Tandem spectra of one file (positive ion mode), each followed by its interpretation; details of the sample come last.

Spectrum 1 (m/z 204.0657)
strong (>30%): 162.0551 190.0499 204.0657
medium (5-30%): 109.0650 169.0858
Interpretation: Main product ions: 190.0499 C10H8NO3+, 162.0551 C9H8NO2+. C11H10NO3+; most likely C11H9NO3 as [M+H]+. No structure assigned. Estimated probability 0.97. Observed at 261 s.
Chance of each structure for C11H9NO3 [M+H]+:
  methyl 4-oxo-1H-quinoline-2-carboxylate, COC(=O)c1cc(=O)c2ccccc2[nH]1, p=0.25
  other, p=0.75

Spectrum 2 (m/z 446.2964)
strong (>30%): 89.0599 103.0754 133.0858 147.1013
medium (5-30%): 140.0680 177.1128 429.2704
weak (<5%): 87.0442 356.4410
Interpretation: Main product ions: 133.0858 C6H13O3+, 103.0754 C5H11O2+, 89.0599 C4H9O2+. C19H44NO10+; most likely C19H40O10 as [M+NH4]+. No structure assigned. Class: Organooxygen compounds. Estimated probability 0.97. Observed at 269 s.
Chance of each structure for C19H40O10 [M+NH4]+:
  nonaethylene glycol monomethyl ether, COCCOCCOCCOCCOCCOCCOCCOCCOCCO, p=0.50
  other, p=0.50

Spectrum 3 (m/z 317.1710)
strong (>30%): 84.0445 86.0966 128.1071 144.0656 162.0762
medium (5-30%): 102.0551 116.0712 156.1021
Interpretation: C14H25N2O6+; most likely C14H24N2O6 as [M+H]+. No structure assigned. Class: Carboxylic acids and derivatives. Estimated probability 0.99. Observed at 270 s.

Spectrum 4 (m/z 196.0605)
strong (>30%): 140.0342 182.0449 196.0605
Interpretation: Peaks explained: 182.0449 C8H8NO4+, 140.0342 C6H6NO3+. The ion is C9H10NO4+. Class: Pyridines and derivatives. Estimated probability 1.00. Observed at 275 s.

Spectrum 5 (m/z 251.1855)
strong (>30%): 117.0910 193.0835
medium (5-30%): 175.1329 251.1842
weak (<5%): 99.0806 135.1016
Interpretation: Fragments: 175.1329 C9H19O3+, 135.1016 C6H15O3+, 117.0910 C6H13O2+, 99.0806 C6H11O+. C12H27O5+; most likely C12H26O5 as [M+H]+. No structure assigned. Class: Organooxygen compounds. Estimated probability 0.99. Observed at 276 s.
Chance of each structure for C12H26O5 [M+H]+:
  Tetrapropylene glycol, CC(O)COC(C)COC(C)COC(C)CO, p=0.45
  CC(O)COC(C)COCC(C)OCC(C)O, p=0.08
  CC(O)COCC(C)OC(C)COCC(C)O, p=0.07
  1-[2-[2-(2-hydroxypropoxy)propoxy]propoxy]propan-2-ol, CC(O)COCC(C)OCC(C)OCC(C)O, p=0.05
  CC(CO)OC(C)COCC(C)OC(C)CO (in silico), p=0.03
  other, p=0.32

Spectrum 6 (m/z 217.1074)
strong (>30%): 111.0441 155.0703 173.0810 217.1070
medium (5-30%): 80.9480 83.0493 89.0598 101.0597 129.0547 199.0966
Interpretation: Fragment formulas: 173.0810 C8H13O4+, 155.0703 C8H11O3+, 129.0547 C6H9O3+, 111.0441 C6H7O2+, 101.0597 C5H9O2+, 83.0493 C5H7O+. The ion is C10H17O5+. Estimated probability 0.99. Observed at 278 s.

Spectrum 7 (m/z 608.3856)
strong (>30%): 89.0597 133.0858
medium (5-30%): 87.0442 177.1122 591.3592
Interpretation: Fragment formulas: 177.1122 C8H17O4+, 133.0858 C6H13O3+, 89.0597 C4H9O2+. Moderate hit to HO-PEG13-OH, OCCOCCOCCOCCOCCOCCOCCOCCOCCOCCOCCOCCOCCO; C26H54O14 as [M+NH4]+. The formula is firmer than the structure. Observed at 278 s.

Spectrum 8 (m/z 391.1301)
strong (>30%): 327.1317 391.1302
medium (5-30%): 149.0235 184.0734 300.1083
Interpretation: No annotation. Observed at 279 s.

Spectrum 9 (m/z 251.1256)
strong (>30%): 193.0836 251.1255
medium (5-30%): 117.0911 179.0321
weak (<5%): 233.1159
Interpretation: Fragments: 233.1159 C12H18NaO3+, 193.0836 C9H14NaO3+, 179.0321 C7H8NaO4+, 117.0911 C6H13O2+. C12H20NaO4+; most likely C12H20O4 as [M+Na]+. No structure assigned. Estimated probability 0.97. Observed at 280 s.

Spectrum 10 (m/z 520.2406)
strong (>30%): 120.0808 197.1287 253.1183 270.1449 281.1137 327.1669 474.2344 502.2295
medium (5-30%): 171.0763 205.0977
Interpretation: C24H34N5O8+; most likely C24H33N5O8 as [M+H]+. No structure assigned. Estimated probability 0.97. Observed at 296 s.

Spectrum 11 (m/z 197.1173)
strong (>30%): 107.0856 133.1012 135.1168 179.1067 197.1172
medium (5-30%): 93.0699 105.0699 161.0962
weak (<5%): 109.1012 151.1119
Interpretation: Peaks explained: 179.1067 C11H15O2+, 135.1168 C10H15+, 133.1012 C10H13+, 107.0856 C8H11+. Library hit: Loliolide; C11H16O3; [M+H]+; CC1(C)CC(O)CC2(C)OC(=O)C=C12. Belongs to Organoheterocyclic compounds / Benzofurans. Observed at 296 s.

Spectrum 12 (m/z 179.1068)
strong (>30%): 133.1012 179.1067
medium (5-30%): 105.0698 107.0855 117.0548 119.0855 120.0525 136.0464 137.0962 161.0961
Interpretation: Peaks explained: 161.0961 C11H13O+, 137.0962 C9H13O+, 133.1012 C10H13+, 119.0855 C9H11+, 107.0855 C8H11+, 105.0698 C8H9+. The ion is C11H15O2+. Estimated probability 1.00. May be an in-source fragment of scan 11. Observed at 298 s.

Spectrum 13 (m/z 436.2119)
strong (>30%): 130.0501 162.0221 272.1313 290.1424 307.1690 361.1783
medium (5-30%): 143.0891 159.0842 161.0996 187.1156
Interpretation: Main product ions: 290.1424 C13H24NO4S+, 162.0221 C5H8NO3S+, 130.0501 C5H8NO3+. C18H34N3O7S+; most likely C18H33N3O7S as [M+H]+. No structure assigned. Class: Carboxylic acids and derivatives. Estimated probability 0.97. Observed at 309 s.

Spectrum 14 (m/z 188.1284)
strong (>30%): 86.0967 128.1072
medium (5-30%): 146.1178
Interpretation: Assigned ions: 146.1178 C7H16NO2+, 128.1072 C7H14NO+, 86.0967 C5H12N+. C9H18NO3+; most likely C9H17NO3 as [M+H]+. No structure assigned. Class: Carboxylic acids and derivatives. Estimated probability 0.96. Observed at 313 s.

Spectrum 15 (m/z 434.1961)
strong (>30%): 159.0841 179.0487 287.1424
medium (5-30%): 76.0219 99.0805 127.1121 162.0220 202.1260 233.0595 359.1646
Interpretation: Peaks explained: 287.1424 C13H23N2O3S+, 162.0220 C5H8NO3S+, 159.0841 C8H15OS+, 76.0219 C2H6NS+. C18H32N3O7S+; most likely C18H31N3O7S as [M+H]+. No structure assigned. Class: Carboxylic acids and derivatives. Estimated probability 0.99. Observed at 317 s.
Chance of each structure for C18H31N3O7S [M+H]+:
  CCCCCC(=O)CCSCC(NC(=O)CCC(N)C(=O)O)C(=O)NCC(=O)O (in silico), p=0.21
  other, p=0.79

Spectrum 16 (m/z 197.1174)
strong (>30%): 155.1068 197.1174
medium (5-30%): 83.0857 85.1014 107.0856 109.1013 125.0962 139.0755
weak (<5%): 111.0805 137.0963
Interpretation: Fragments: 155.1068 C9H15O2+, 125.0962 C8H13O+, 109.1013 C8H13+. The ion is C11H17O3+. Estimated probability 1.00. Observed at 320 s.

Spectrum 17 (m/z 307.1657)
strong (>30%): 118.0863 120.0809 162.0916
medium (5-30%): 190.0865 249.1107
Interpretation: Assigned ions: 190.0865 C11H12NO2+, 162.0916 C10H12NO+, 120.0809 C8H10N+, 118.0863 C5H12NO2+. C16H23N2O4+; most likely C16H22N2O4 as [M+H]+. No structure assigned. Class: Carboxylic acids and derivatives. Estimated probability 0.99. Observed at 322 s.
Chance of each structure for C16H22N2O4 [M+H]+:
  acetyl-phenylalanylvaline, CC(=O)NC(Cc1ccccc1)C(=O)NC(C(=O)O)C(C)C, p=0.30
  other, p=0.70

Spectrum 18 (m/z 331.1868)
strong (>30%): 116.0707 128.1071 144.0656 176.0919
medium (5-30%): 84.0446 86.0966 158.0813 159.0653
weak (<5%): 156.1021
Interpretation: Main product ions: 176.0919 C7H14NO4+, 144.0656 C6H10NO3+, 128.1071 C7H14NO+, 116.0707 C5H10NO2+, 86.0966 C5H12N+, 84.0446 C4H6NO+. C15H27N2O6+; most likely C15H26N2O6 as [M+H]+. No structure assigned. Class: Carboxylic acids and derivatives. Estimated probability 0.99. Observed at 325 s.
Chance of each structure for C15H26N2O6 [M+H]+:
  COC(=O)CCC(NC(=O)C(CC(C)C)NC(C)=O)C(=O)OC, p=0.50
  other, p=0.50

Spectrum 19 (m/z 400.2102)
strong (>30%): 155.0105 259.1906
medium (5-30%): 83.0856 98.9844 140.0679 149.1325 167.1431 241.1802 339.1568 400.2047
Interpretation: Fragment formulas: 259.1906 C14H27O4+, 155.0105 C3H8O5P+. The ion is C16H35NO8P+. Class: Glycerophospholipids. Estimated probability 0.92. Observed at 326 s.

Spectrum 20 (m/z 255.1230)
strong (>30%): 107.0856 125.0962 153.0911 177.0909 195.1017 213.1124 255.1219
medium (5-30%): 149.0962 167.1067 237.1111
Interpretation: Main product ions: 213.1124 C11H17O4+, 153.0911 C9H13O2+, 125.0962 C8H13O+. C13H19O5+; most likely C13H18O5 as [M+H]+. No structure assigned. Estimated probability 0.77. Observed at 327 s.

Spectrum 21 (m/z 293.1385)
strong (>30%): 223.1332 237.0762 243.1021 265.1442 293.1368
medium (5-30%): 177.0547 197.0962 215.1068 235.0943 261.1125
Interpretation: Peaks explained: 243.1021 C15H15O3+, 237.0762 C12H13O5+. The ion is C16H21O5+. Estimated probability 1.00. Observed at 333 s.

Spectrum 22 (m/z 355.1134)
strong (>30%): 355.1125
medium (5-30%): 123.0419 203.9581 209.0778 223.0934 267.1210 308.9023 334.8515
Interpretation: Unknown. Observed at 333 s.

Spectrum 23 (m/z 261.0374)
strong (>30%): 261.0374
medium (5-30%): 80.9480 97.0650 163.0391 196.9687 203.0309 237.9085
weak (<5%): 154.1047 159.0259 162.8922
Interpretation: No confident match or formula. Observed at 336 s.

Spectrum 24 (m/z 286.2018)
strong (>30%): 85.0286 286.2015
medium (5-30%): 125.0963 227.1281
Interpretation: Fragment formulas: 227.1281 C12H19O4+, 85.0286 C4H5O2+. The ion is C15H28NO4+. Class: Fatty Acyls. Estimated probability 1.00. Observed at 341 s.

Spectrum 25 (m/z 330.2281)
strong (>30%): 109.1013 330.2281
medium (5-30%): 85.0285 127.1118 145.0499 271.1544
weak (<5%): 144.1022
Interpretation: The ion is C17H32NO5+. Estimated probability 0.96. Observed at 343 s.

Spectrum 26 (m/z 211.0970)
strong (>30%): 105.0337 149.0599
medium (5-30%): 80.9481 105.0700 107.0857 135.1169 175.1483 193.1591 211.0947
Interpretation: Peaks explained: 149.0599 C9H9O2+, 107.0857 C8H11+, 105.0700 C8H9+, 105.0337 C7H5O+. C11H15O4+; most likely C11H14O4 as [M+H]+. No structure assigned. Class: Benzene and substituted derivatives. Estimated probability 0.98. Observed at 345 s.
Chance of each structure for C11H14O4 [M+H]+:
  2-(2-Hydroxyethoxy)ethyl benzoate, O=C(OCCOCCO)c1ccccc1, p=0.37
  other, p=0.63

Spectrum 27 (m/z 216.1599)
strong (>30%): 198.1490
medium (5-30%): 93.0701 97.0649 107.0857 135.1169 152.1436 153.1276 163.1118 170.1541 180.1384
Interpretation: Fragment formulas: 198.1490 C11H20NO2+, 170.1541 C10H20NO+, 153.1276 C10H17O+, 152.1436 C10H18N+, 135.1169 C10H15+, 107.0857 C8H11+. C11H22NO3+; most likely C11H21NO3 as [M+H]+. No structure assigned. Estimated probability 1.00. Observed at 350 s.
Chance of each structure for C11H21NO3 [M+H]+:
  11-amino-11-oxoundecanoic acid, NC(=O)CCCCCCCCCC(=O)O (in silico), p=0.19
  11-amino-2-oxoundecanoic acid, NCCCCCCCCCC(=O)C(=O)O, p=0.03
  other, p=0.78

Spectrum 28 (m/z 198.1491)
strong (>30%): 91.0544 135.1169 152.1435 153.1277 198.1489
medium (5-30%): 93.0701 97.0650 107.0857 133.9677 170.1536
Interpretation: Fragment formulas: 152.1435 C10H18N+, 135.1169 C10H15+, 91.0544 C7H7+. The ion is C11H20NO2+. Estimated probability 1.00. Observed at 350 s.

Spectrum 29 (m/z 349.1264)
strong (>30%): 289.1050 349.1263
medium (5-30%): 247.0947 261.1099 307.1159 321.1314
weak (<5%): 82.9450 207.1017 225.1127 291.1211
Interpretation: C16H22NaO7+; most likely C16H22O7 as [M+Na]+. No structure assigned. Estimated probability 0.96. Observed at 354 s.

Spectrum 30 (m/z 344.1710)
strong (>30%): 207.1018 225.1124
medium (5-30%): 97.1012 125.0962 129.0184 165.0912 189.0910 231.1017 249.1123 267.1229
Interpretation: Main product ions: 225.1124 C12H17O4+, 207.1018 C12H15O3+. C16H26NO7+; most likely C16H22O7 as [M+NH4]+. No structure assigned. Estimated probability 0.98. Observed at 355 s.

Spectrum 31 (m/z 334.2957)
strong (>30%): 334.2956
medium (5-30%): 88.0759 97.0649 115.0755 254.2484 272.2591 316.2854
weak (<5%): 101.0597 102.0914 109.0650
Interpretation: C18H40NO4+; most likely C18H39NO4 as [M+H]+. No structure assigned. Estimated probability 0.91. Observed at 356 s.
Chance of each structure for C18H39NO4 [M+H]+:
  CCCCCCCCCCC(O)CN(CCO)CCOCCO (in silico), p=0.14
  OCCCCCCCCCCCCC(O)CN(CCO)CCO (in silico), p=0.04
  other, p=0.82

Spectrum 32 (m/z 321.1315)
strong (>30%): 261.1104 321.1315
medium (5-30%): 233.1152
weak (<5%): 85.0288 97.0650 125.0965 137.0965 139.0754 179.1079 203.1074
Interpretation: Main product ions: 261.1104 C13H18NaO4+, 233.1152 C12H18NaO3+. C15H22NaO6+; most likely C15H22O6 as [M+Na]+. No structure assigned. Estimated probability 0.92. Observed at 359 s.

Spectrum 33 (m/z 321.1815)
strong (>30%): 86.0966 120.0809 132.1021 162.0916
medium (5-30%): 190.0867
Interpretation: Peaks explained: 120.0809 C8H10N+, 86.0966 C5H12N+. C17H25N2O4+; most likely C17H24N2O4 as [M+H]+. No structure assigned. Class: Carboxylic acids and derivatives. Estimated probability 0.98. Observed at 367 s.
Chance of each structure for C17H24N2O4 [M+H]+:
  CC(=O)NC(Cc1ccccc1)C(=O)NC(CC(C)C)C(=O)O, p=0.45
  CC(=O)NC(CC(C)C)C(=O)NC(Cc1ccccc1)C(=O)O, p=0.09
  other, p=0.46

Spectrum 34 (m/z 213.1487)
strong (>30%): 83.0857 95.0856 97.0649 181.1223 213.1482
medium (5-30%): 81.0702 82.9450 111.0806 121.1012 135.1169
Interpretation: Assigned ions: 181.1223 C11H17O2+, 97.0649 C6H9O+, 95.0856 C7H11+. The ion is C12H21O3+. Estimated probability 1.00. Observed at 382 s.

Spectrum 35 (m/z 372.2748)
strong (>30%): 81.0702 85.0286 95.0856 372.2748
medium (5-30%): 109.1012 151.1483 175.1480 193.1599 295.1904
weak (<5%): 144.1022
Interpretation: acylcarnitine; CAR 13:1;O; C20H37NO5; [M+H]+. Observed at 392 s.

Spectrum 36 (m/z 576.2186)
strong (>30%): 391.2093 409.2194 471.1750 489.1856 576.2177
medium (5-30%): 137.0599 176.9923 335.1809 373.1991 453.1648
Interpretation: No confident match or formula. Observed at 394 s.

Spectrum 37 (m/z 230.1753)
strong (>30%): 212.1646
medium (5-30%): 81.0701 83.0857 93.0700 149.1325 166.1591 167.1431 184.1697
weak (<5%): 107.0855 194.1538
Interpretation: Assigned ions: 212.1646 C12H22NO2+, 167.1431 C11H19O+, 166.1591 C11H20N+, 149.1325 C11H17+. C12H24NO3+; most likely C12H23NO3 as [M+H]+. No structure assigned. Class: Fatty Acyls. Estimated probability 0.98. Observed at 397 s.
Chance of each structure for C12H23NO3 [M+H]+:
  12-amino-12-oxododecanoic acid, NC(=O)CCCCCCCCCCC(=O)O (in silico), p=0.21
  other, p=0.79

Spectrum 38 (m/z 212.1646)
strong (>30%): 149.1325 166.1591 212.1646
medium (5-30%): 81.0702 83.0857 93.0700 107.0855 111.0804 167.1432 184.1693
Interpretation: Main product ions: 166.1591 C11H20N+, 149.1325 C11H17+. The ion is C12H22NO2+. Estimated probability 1.00. Observed at 398 s.

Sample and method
Species named by the depositors: Coral
Acquired on: Q Exactive
Material: whole coral
Title: Coral Organelles
Tags: Coral, non-targted metabolomics
